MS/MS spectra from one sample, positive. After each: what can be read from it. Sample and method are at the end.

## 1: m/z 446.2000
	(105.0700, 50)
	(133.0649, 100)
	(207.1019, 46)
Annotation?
No annotation. It comes off at 3.3 min.

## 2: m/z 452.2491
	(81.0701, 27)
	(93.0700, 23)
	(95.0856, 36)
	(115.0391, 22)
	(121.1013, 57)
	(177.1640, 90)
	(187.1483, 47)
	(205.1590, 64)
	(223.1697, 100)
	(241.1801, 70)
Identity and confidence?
Likely formula C20H34O10 ([M+NH4]+, ion C20H38NO10+). It comes off at 3.4 min.
Annotated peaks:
241.1801: C14H25O3+
223.1697: C14H23O2+
205.1590: C14H21O+
187.1483: C14H19+
177.1640: C13H21+
121.1013: C9H13+
115.0391: C5H7O3+
95.0856: C7H11+
93.0700: C7H9+
81.0701: C6H9+

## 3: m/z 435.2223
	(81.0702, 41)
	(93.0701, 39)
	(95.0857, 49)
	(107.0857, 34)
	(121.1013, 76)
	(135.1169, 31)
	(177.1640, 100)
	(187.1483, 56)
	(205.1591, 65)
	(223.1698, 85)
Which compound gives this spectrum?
Ion formula C20H35O10+; adduct and structure open. Another ion of the same compound would help confirm this. It comes off at 3.4 min.
Annotated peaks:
223.1698: C14H23O2+
205.1591: C14H21O+
187.1483: C14H19+
177.1640: C13H21+
135.1169: C10H15+
121.1013: C9H13+
107.0857: C8H11+
95.0857: C7H11+
93.0701: C7H9+
81.0702: C6H9+

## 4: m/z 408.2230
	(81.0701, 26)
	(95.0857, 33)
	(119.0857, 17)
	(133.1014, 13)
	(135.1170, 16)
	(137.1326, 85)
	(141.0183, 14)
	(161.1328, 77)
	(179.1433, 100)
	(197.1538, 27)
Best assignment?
Likely formula C18H30O9 ([M+NH4]+, ion C18H34NO9+). It comes off at 3.4 min.
Annotated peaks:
197.1538: C12H21O2+
179.1433: C12H19O+
161.1328: C12H17+
141.0183: C6H5O4+
137.1326: C10H17+
135.1170: C10H15+
133.1014: C10H13+
119.0857: C9H11+
95.0857: C7H11+
81.0701: C6H9+

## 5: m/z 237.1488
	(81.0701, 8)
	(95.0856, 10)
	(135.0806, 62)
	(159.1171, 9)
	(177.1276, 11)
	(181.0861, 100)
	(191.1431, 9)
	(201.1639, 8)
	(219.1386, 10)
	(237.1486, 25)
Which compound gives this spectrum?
Ion formula C14H21O3+; adduct and structure open. It comes off at 3.4 min.
Annotated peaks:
237.1486: C14H21O3+ precursor
219.1386: C14H19O2+ loss of H2O
191.1431: C13H19O+ loss of CH2O2
181.0861: C10H13O3+ loss of C4H8
177.1276: C12H17O+ loss of C2H4O2
159.1171: C12H15+ loss of C2H6O3
135.0806: C9H11O+
95.0856: C7H11+
81.0701: C6H9+

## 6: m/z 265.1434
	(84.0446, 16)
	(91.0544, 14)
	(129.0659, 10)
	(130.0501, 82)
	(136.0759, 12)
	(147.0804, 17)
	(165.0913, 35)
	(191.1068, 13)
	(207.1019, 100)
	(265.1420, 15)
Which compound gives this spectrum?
Ion formula C15H21O4+; adduct and structure open. It comes off at 3.4 min.
Annotated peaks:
265.1420: C15H21O4+ precursor
207.1019: C12H15O3+ loss of C3H6O
191.1068: C12H15O2+ loss of C3H6O2
165.0913: C10H13O2+
147.0804: C10H11O+
91.0544: C7H7+

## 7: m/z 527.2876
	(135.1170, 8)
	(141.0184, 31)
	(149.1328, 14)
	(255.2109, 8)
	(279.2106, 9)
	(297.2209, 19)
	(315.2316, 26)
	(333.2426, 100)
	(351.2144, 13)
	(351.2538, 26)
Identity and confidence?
Likely formula C27H42O10 ([M+H]+, ion C27H43O10+). Likely class: Steroids and steroid derivatives. It comes off at 3.4 min.
Chance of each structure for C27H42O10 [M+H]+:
0.08 CC12CC(=O)C3C(CCC4CC(OC5OC(C(=O)O)C(O)C(O)C5O)CCC43C)C1CCC2C(O)CO
0.04 CC12CCC(O)CC1CCC1C2CCC2(C)C1CCC2(O)C(=O)COC1OC(C(=O)O)C(O)C(O)C1O
0.88 something else
Annotated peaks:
351.2538: C21H35O4+
333.2426: C21H33O3+
315.2316: C21H31O2+
297.2209: C21H29O+
279.2106: C21H27+
255.2109: C19H27+
149.1328: C11H17+
141.0184: C6H5O4+
135.1170: C10H15+

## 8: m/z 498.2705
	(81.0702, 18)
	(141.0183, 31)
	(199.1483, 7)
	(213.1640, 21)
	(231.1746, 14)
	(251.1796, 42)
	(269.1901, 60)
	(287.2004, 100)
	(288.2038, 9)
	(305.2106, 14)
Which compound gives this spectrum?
Likely formula C25H36O9 ([M+NH4]+, ion C25H40NO9+). Likely class: Steroids and steroid derivatives. It comes off at 3.4 min.
Chance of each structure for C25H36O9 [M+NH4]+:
0.10 11-Oxo-androsterone glucuronide, CC12CC(=O)C3C(CCC4CC(OC5OC(C(=O)O)C(O)C(O)C5O)CCC43C)C1CCC2=O
0.90 something else
Annotated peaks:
305.2106: C19H29O3+
287.2004: C19H27O2+
269.1901: C19H25O+
251.1796: C19H23+
231.1746: C16H23O+
213.1640: C16H21+
199.1483: C15H19+
141.0183: C6H5O4+
81.0702: C6H9+

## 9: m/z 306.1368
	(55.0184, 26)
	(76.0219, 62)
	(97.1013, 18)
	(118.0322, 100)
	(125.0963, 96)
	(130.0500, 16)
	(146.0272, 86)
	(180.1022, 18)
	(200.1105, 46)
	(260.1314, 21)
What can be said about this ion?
Likely formula C13H23NO5S ([M+H]+, ion C13H24NO5S+). Likely class: Carboxylic acids and derivatives. It comes off at 3.4 min.
Annotated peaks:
260.1314: C12H22NO3S+ loss of CH2O2
200.1105: C10H18NOS+
180.1022: C10H14NO2+
146.0272: C5H8NO2S+
130.0500: C5H8NO3+
125.0963: C8H13O+
118.0322: C4H8NOS+
97.1013: C7H13+
76.0219: C2H6NS+
55.0184: C3H3O+

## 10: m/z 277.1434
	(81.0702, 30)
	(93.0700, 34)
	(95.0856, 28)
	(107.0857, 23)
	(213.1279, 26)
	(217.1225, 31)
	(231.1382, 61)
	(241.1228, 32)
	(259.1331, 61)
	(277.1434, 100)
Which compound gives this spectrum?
Ion formula C16H21O4+; adduct and structure open. It comes off at 3.4 min.
Chance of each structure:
0.11 CC1=C(C)C(=O)C(CCC2(C)CCC(=O)O2)=C(C)C1=O as [M+H]+
0.07 CC(=CCC1=C(C)C(=O)C(C)=C(C)C1=O)CCC(=O)O as [M+H]+
0.06 Tocopheronic acid, CC1=C(C)C(=O)C(CCC(C)(O)CCC(=O)O)=C(C)C1=O as [M+H-H2O]+
0.76 something else
Annotated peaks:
277.1434: C16H21O4+ precursor
259.1331: C16H19O3+ loss of H2O
241.1228: C16H17O2+ loss of 2 H2O
231.1382: C15H19O2+ loss of CH2O2
217.1225: C14H17O2+ loss of C2H4O2
213.1279: C15H17O+ loss of CH2O2 + H2O
107.0857: C8H11+
95.0856: C7H11+
93.0700: C7H9+
81.0702: C6H9+

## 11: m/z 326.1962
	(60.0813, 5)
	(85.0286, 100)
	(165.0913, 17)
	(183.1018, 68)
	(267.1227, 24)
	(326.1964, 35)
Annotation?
CAR 10:3;O, C17H27NO5, [M+H]+; acylcarnitine by its class-specific fragments. It comes off at 3.4 min.
Annotated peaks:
326.1964: C17H28NO5+ precursor
267.1227: C14H19O5+ loss of C3H9N
183.1018: C10H15O3+
165.0913: C10H13O2+
85.0286: C4H5O2+
60.0813: C3H10N+

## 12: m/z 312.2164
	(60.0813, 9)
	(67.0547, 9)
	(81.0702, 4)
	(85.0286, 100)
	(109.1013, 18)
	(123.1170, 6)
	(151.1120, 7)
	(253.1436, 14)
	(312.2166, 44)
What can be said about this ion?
Fragments are those of a acylcarnitine. Mass fits CAR 10:2, C17H29NO4, as [M+H]+. It comes off at 3.4 min.
Annotated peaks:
312.2166: C17H30NO4+ precursor
253.1436: C14H21O4+ loss of C3H9N
151.1120: C10H15O+
123.1170: C9H15+
109.1013: C8H13+
85.0286: C4H5O2+
81.0702: C6H9+
67.0547: C5H7+
60.0813: C3H10N+

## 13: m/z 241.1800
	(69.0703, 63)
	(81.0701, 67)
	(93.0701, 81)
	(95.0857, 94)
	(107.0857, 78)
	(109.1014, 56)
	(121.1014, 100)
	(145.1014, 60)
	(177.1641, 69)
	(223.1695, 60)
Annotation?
Likely formula C14H24O3 ([M+H]+, ion C14H25O3+). It comes off at 3.5 min.
Annotated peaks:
223.1695: C14H23O2+ loss of H2O
177.1641: C13H21+ loss of CH2O2 + H2O
145.1014: C11H13+ loss of C3H12O3
121.1014: C9H13+
109.1014: C8H13+
107.0857: C8H11+
95.0857: C7H11+
93.0701: C7H9+
81.0701: C6H9+
69.0703: C5H9+

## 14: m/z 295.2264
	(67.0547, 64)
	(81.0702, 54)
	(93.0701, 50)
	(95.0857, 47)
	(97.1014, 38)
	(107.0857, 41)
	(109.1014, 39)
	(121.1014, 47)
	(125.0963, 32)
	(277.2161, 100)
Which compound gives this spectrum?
Ion formula C18H31O3+; adduct and structure open. It comes off at 3.5 min.
Annotated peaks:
277.2161: C18H29O2+ loss of H2O
125.0963: C8H13O+
121.1014: C9H13+
109.1014: C8H13+
107.0857: C8H11+
97.1014: C7H13+
95.0857: C7H11+
93.0701: C7H9+
81.0702: C6H9+
67.0547: C5H7+

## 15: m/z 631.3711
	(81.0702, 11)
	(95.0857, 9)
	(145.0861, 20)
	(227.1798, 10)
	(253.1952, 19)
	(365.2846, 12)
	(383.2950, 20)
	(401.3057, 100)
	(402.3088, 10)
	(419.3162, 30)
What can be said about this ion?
Likely formula C32H54O12 ([M+H]+, ion C32H55O12+). It comes off at 3.5 min.
Annotated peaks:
419.3162: C26H43O4+
401.3057: C26H41O3+
253.1952: C19H25+
227.1798: C17H23+
145.0861: C7H13O3+
95.0857: C7H11+
81.0702: C6H9+

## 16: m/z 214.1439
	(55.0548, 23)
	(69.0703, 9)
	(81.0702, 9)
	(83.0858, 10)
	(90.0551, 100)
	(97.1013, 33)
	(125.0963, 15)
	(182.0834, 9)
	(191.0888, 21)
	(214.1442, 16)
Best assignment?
Ion formula C11H20NO3+; adduct and structure open. Likely class: Carboxylic acids and derivatives. It comes off at 3.5 min.
Annotated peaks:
214.1442: C11H20NO3+ precursor
125.0963: C8H13O+ loss of C3H7NO2
97.1013: C7H13+
90.0551: C3H8NO2+
83.0858: C6H11+
81.0702: C6H9+
69.0703: C5H9+
55.0548: C4H7+

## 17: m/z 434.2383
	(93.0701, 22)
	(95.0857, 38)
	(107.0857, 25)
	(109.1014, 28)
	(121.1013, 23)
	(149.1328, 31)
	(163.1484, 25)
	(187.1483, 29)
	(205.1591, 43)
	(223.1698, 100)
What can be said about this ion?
Likely formula C20H32O9 ([M+NH4]+, ion C20H36NO9+). It comes off at 3.5 min.
Annotated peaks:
223.1698: C14H23O2+
205.1591: C14H21O+
187.1483: C14H19+
163.1484: C12H19+
149.1328: C11H17+
121.1013: C9H13+
109.1014: C8H13+
107.0857: C8H11+
95.0857: C7H11+
93.0701: C7H9+

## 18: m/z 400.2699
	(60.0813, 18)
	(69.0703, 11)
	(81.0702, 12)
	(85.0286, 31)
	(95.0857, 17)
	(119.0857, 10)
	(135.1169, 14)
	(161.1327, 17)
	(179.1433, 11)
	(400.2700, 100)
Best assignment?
Fragments are those of a acylcarnitine. Mass fits CAR 14:2;O2, C21H37NO6, as [M+H]+. Only the carbons, unsaturation and extra oxygens of the chain are known. It comes off at 3.5 min.
Annotated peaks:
400.2700: C21H38NO6+ precursor
179.1433: C12H19O+
161.1327: C12H17+
135.1169: C10H15+
119.0857: C9H11+
95.0857: C7H11+
85.0286: C4H5O2+
81.0702: C6H9+
69.0703: C5H9+
60.0813: C3H10N+

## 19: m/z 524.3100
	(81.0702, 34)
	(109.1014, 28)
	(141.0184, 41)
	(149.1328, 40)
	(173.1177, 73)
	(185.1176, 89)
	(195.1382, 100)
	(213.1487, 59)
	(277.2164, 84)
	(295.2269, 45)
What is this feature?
Likely formula C24H42O11 ([M+NH4]+, ion C24H46NO11+). It comes off at 3.5 min.
Annotated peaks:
295.2269: C18H31O3+
277.2164: C18H29O2+
213.1487: C12H21O3+
195.1382: C12H19O2+
185.1176: C10H17O3+
173.1177: C9H17O3+
149.1328: C11H17+
141.0184: C6H5O4+
109.1014: C8H13+
81.0702: C6H9+

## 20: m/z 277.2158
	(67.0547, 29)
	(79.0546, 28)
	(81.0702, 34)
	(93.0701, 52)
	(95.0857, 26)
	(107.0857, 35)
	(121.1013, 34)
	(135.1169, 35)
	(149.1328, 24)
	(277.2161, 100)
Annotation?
Ion formula C18H29O2+; adduct and structure open. It comes off at 3.5 min.
Annotated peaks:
277.2161: C18H29O2+ precursor
149.1328: C11H17+
135.1169: C10H15+
121.1013: C9H13+
107.0857: C8H11+
95.0857: C7H11+
93.0701: C7H9+
81.0702: C6H9+
79.0546: C6H7+
67.0547: C5H7+

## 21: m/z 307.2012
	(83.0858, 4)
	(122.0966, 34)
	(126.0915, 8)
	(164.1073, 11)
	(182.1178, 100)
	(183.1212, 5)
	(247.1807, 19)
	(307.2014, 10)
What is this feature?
Ion formula probably C17H27N2O3+. It comes off at 3.5 min.
Annotated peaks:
307.2014: C17H27N2O3+ precursor
247.1807: C15H23N2O+ loss of C2H4O2
182.1178: C10H16NO2+
164.1073: C10H14NO+
126.0915: C7H12NO+
122.0966: C8H12N+
83.0858: C6H11+

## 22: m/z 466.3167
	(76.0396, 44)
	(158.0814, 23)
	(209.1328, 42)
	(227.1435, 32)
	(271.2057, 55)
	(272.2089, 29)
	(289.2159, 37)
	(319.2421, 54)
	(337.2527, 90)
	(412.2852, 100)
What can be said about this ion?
[M+H]+ of C26H43NO6. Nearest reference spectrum glycocholic acid, C12CCC(C(C)CCC(=O)NCC(=O)O)C1(C)C(O)CC1C2C(O)CC2CC(O)CCC21C; the fit is partial, so an isomer is as likely. Class: Lipids and lipid-like molecules / Steroids and steroid derivatives. It comes off at 3.5 min.
Annotated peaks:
412.2852: C26H38NO3+ loss of 3 H2O
337.2527: C24H33O+
319.2421: C24H31+
227.1435: C16H19O+
209.1328: C16H17+
158.0814: C7H12NO3+
76.0396: C2H6NO2+

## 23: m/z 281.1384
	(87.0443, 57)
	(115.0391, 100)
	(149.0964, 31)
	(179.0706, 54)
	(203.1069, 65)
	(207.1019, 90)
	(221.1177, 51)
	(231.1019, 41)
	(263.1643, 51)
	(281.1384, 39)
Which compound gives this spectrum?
Ion formula C15H21O5+; adduct and structure open. It comes off at 3.5 min.
Annotated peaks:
281.1384: C15H21O5+ precursor
231.1019: C14H15O3+ loss of CH6O2
221.1177: C13H17O3+ loss of C2H4O2
207.1019: C12H15O3+ loss of C3H6O2
203.1069: C13H15O2+ loss of C2H6O3
179.0706: C10H11O3+
149.0964: C10H13O+
115.0391: C5H7O3+
87.0443: C4H7O2+

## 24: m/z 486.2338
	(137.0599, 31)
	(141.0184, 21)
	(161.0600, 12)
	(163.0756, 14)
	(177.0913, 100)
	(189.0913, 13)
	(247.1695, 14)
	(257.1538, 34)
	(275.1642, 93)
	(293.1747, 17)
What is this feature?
Likely formula C23H32O10 ([M+NH4]+, ion C23H36NO10+). It comes off at 3.5 min.
Annotated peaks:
293.1747: C17H25O4+
275.1642: C17H23O3+
257.1538: C17H21O2+
247.1695: C16H23O2+
189.0913: C12H13O2+
177.0913: C11H13O2+
163.0756: C10H11O2+
161.0600: C10H9O2+
141.0184: C6H5O4+
137.0599: C8H9O2+

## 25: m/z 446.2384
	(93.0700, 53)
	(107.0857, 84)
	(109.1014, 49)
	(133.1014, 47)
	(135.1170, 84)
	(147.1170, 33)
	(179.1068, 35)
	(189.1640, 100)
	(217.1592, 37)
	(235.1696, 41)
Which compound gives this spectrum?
Likely formula C21H32O9 ([M+NH4]+, ion C21H36NO9+). Likely class: Prenol lipids. It comes off at 3.5 min.
Annotated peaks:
235.1696: C15H23O2+
217.1592: C15H21O+
189.1640: C14H21+
179.1068: C11H15O2+
147.1170: C11H15+
135.1170: C10H15+
133.1014: C10H13+
109.1014: C8H13+
107.0857: C8H11+
93.0700: C7H9+

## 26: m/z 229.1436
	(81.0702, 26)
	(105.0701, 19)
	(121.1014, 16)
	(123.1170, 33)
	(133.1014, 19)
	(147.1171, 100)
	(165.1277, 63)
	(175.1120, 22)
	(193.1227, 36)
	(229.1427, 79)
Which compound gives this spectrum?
Level 3: C12H20O4 | [M+H]+ | FA 12:2;O2 or isomer. Class: fatty acid. It comes off at 3.5 min.
Annotated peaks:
229.1427: C12H21O4+ precursor
193.1227: C12H17O2+ loss of 2 H2O
175.1120: C12H15O+ loss of 3 H2O
165.1277: C11H17O+ loss of CH2O2 + H2O
147.1171: C11H15+ loss of CH6O4
133.1014: C10H13+ loss of C2H8O4
123.1170: C9H15+
121.1014: C9H13+
105.0701: C8H9+
81.0702: C6H9+

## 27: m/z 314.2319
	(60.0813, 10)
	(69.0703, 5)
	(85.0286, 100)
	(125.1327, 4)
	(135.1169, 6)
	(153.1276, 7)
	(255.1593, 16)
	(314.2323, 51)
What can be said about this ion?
[M+H]+ of CAR 10:1, C17H31NO4 (rule-based lipid annotation). It comes off at 3.5 min.
Annotated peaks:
314.2323: C17H32NO4+ precursor
255.1593: C14H23O4+ loss of C3H9N
153.1276: C10H17O+
135.1169: C10H15+
125.1327: C9H17+
85.0286: C4H5O2+
69.0703: C5H9+
60.0813: C3H10N+

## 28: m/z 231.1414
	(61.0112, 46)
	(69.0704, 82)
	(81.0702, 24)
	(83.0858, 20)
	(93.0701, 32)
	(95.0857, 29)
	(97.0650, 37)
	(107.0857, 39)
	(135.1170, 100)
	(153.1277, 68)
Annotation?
Ion formula C12H23O2S+; adduct and structure open. It comes off at 3.6 min.
Annotated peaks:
153.1277: C10H17O+ loss of C2H6OS
135.1170: C10H15+ loss of C2H8O2S
107.0857: C8H11+
97.0650: C6H9O+
95.0857: C7H11+
93.0701: C7H9+
83.0858: C6H11+
81.0702: C6H9+
69.0704: C5H9+
61.0112: C2H5S+

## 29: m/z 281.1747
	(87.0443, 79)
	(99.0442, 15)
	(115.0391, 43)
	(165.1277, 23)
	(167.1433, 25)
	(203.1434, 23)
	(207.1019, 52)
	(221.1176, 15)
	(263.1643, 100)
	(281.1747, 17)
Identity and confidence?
Ion formula C16H25O4+; adduct and structure open. It comes off at 3.6 min.
Annotated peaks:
281.1747: C16H25O4+ precursor
263.1643: C16H23O3+ loss of H2O
221.1176: C13H17O3+ loss of C3H8O
207.1019: C12H15O3+ loss of C4H10O
203.1434: C14H19O+ loss of C2H6O3
167.1433: C11H19O+
165.1277: C11H17O+
115.0391: C5H7O3+
99.0442: C5H7O2+
87.0443: C4H7O2+

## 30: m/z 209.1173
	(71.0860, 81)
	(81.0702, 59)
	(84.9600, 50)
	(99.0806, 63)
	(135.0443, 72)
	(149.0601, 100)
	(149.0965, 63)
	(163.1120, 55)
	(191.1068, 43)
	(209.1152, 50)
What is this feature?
No annotation. It comes off at 3.6 min.

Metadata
Sample origin: Homo sapiens
Mass spectrometer: Q Exactive
Study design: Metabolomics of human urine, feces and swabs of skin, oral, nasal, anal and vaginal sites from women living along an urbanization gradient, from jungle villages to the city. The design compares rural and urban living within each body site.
Clinical group: healthy
Extract: methanol
Material: urine
Method: C18 positive ESI, Q Exactive
Title: Amerindians UrbanizationGradient
